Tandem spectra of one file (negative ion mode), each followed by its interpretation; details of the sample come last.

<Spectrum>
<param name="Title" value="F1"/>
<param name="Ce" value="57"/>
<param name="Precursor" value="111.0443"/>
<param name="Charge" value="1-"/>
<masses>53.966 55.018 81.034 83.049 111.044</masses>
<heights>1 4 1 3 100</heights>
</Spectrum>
The ion is C6H7O2-. RT = 0.5 min.
Peak assignments: 111.044 precursor; 83.049 C5H7O-; 81.034 C5H5O-; 55.018 C3H3O-

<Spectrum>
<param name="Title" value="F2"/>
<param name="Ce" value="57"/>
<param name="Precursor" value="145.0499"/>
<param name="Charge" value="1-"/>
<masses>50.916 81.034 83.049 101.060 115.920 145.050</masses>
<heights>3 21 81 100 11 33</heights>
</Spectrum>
The ion is C6H9O4-. Likely class: Fatty Acyls. RT = 0.7 min.
Peak assignments: 145.050 precursor; 101.060 C5H9O2-; 83.049 C5H7O-; 81.034 C5H5O-

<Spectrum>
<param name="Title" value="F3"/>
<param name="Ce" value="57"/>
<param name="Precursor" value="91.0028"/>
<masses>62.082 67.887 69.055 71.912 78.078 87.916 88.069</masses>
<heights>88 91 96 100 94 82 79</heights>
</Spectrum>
Unknown. RT = 0.7 min

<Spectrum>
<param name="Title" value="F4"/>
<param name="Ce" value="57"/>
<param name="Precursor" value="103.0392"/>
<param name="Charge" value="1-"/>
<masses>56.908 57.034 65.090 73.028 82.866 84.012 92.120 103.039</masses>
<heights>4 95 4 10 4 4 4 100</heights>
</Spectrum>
The ion is C4H7O3-. RT = 0.7 min.
Peak assignments: 103.039 precursor; 73.028 C3H5O2-; 57.034 C3H5O-

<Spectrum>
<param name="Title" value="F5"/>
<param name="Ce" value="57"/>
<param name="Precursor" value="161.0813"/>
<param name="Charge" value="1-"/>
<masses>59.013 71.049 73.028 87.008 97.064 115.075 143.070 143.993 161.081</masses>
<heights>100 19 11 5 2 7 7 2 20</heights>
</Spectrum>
The ion is C7H13O4-. RT = 0.7 min.
Peak assignments: 161.081 precursor; 143.070 C7H11O3-; 115.075 C6H11O2-; 87.008 C3H3O3-; 73.028 C3H5O2-; 71.049 C4H7O-; 59.013 C2H3O2-

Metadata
Acquired on: Thermo Q Exactive HF hybrid Orbitrap
Medium: Brain Heart Infusion
Run type: medium control
Material: bacterial growth medium
Sample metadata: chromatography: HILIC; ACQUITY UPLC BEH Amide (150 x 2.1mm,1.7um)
Project: Bioaccumulation and degradation of drugs in stool-derived communities
